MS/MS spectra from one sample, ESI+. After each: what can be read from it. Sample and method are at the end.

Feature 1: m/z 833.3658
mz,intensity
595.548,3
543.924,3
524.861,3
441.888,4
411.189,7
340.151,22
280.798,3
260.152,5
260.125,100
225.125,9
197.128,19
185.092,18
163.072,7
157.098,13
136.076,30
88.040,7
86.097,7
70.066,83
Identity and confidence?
Likely formula C37H52N8O14 ([M+H]+, ion C37H53N8O14+). Class: Polypeptides. Retention time: 5.2 min.
Chance of each structure for C37H52N8O14 [M+H]+: CC(C)CC(NC(=O)C1CCC(=O)N1)C(=O)NC(CC(=O)O)C(=O)NC(C)C(=O)NC(Cc1ccc(O)cc1)C(=O)N1CCCC1C(=O)NC(CO)C(=O)NCC(=O)O (in silico), p=0.09; CCC(C)C(NC(=O)C1CCC(=O)N1)C(=O)NC(CC(=O)O)C(=O)NC(C)C(=O)NC(Cc1ccc(O)cc1)C(=O)N1CCCC1C(=O)NC(CO)C(=O)NCC(=O)O (in silico), p=0.03; other, p=0.88
Peak assignments: 70.066 C4H8N+; 86.097 C5H12N+; 88.040 C3H6NO2+; 136.076 C8H10NO+; 157.098 C7H13N2O2+; 185.092 C8H13N2O3+; 197.128 C10H17N2O2+; 260.125 C10H18N3O5+; 260.152 C13H18N5O+; 340.151 C15H22N3O6+

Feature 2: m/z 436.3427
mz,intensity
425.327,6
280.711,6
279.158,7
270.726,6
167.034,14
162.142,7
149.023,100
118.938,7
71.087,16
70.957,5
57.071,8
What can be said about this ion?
Likely formula C26H42O4 ([M+NH4]+, ion C26H46NO4+). Class: Benzene and substituted derivatives. Retention time: 12.5 min.
Chance of each structure for C26H42O4 [M+NH4]+: Dinonyl phthalate, CCCCCCCCCOC(=O)c1ccccc1C(=O)OCCCCCCCCC, p=0.11; Octyl decyl phthalate, CCCCCCCCCCOC(=O)c1ccccc1C(=O)OCCCCCCCC, p=0.05; 1-O-heptyl 2-O-undecyl benzene-1,2-dicarboxylate, CCCCCCCCCCCOC(=O)c1ccccc1C(=O)OCCCCCCC, p=0.04; bis(2-ethylheptyl) benzene-1,2-dicarboxylate, CCCCCC(CC)COC(=O)c1ccccc1C(=O)OCC(CC)CCCCC, p=0.03; other, p=0.77
Peak assignments: 57.071 C4H9+; 71.087 C5H11+; 149.023 C8H5O3+; 167.034 C8H7O4+

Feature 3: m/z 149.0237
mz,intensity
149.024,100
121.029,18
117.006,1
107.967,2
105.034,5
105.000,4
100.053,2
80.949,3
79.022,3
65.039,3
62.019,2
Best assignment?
Composition C8H5O3+; not identified further. Retention time: 10.9 min.
Peak assignments: 65.039 C5H5+ (C3O3 lost); 105.034 C7H5O+ (CO2 lost); 121.029 C7H5O2+ (CO lost); 149.024 precursor

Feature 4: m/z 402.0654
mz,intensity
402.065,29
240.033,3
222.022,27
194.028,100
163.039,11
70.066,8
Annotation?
Ion formula probably C19H16NO7S+. Retention time: 7.1 min.
Peak assignments: 70.066 C4H8N+; 163.039 C9H7O3+; 194.028 C9H8NO2S+; 222.022 C10H8NO3S+; 402.065 precursor

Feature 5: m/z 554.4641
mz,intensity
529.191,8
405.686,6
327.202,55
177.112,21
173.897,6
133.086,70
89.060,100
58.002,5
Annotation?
Likely formula C29H60O8 ([M+NH4]+, ion C29H64NO8+). Retention time: 11.7 min.
Chance of each structure for C29H60O8 [M+NH4]+: CCCCCCCCCCCCCCCOCCOCCOCCOCCOCCOCCOCCO, p=0.24; CCCCCCCCCCCCCC(C)OCCOCCOCCOCCOCCOCCOCCO (in silico), p=0.06; other, p=0.70
Peak assignments: 327.202 C14H31O8+

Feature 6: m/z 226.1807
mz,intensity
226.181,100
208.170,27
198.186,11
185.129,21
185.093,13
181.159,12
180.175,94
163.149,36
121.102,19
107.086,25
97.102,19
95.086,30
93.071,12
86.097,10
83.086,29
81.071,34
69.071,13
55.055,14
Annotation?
Composition C13H24NO2+; not identified further. Retention time: 8.1 min.
Chance of each structure: 13-amino-13-oxotridecanoic acid, NC(=O)CCCCCCCCCCCC(=O)O as [M+H-H2O]+ (in silico), p=0.09; azacyclotetradecane-2,14-dione, O=C1CCCCCCCCCCCC(=O)N1 as [M+H]+, p=0.03; 12-(methylamino)-12-oxododecanoic acid, CNC(=O)CCCCCCCCCCC(=O)O as [M+H-H2O]+, p=0.03; other, p=0.85
Peak assignments: 55.055 C4H7+; 69.071 C5H9+; 81.071 C6H9+; 83.086 C6H11+; 86.097 C5H12N+; 93.071 C7H9+; 95.086 C7H11+; 97.102 C7H13+; 107.086 C8H11+; 121.102 C9H13+; 163.149 C12H19+ (CH5NO2 lost); 180.175 C12H22N+ (CH2O2 lost); 181.159 C12H21O+ (CH3NO lost); 198.186 C12H24NO+ (CO lost); 208.170 C13H22NO+ (H2O lost); 226.181 precursor

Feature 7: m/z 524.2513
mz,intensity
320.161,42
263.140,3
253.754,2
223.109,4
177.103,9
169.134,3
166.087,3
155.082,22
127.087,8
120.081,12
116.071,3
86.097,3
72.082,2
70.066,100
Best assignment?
Likely formula C27H33N5O6 ([M+H]+, ion C27H34N5O6+). Class: Polypeptides. Retention time: 5.6 min.
Chance of each structure for C27H33N5O6 [M+H]+: NCC(=O)NC(Cc1ccccc1)C(=O)N1CCCC1C(=O)NCC(=O)NC(Cc1ccccc1)C(=O)O (in silico), p=0.21; other, p=0.79
Peak assignments: 70.066 C4H8N+; 120.081 C8H10N+; 127.087 C6H11N2O+; 155.082 C7H11N2O2+; 177.103 C10H13N2O+; 320.161 C16H22N3O4+

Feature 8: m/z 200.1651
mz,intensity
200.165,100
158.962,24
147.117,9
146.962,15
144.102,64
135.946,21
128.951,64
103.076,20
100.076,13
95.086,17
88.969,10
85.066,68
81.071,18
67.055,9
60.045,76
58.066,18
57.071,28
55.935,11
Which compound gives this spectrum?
Composition C11H22NO2+; not identified further. Retention time: 6.9 min.
Peak assignments: 57.071 C4H9+; 58.066 C3H8N+; 60.045 C2H6NO+; 67.055 C5H7+; 81.071 C6H9+; 85.066 C5H9O+; 95.086 C7H11+; 100.076 C5H10NO+; 103.076 C5H11O2+ (C6H11N lost); 144.102 C7H14NO2+ (C4H8 lost); 147.117 C11H15+ (2 H2O + NH3 lost); 200.165 precursor

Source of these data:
Instrument: Q Exactive
Run type: medium control
Method: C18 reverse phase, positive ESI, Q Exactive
Extract: methanol-water 1:1
Treatment: chemical mixture added
Time: 0 h
Data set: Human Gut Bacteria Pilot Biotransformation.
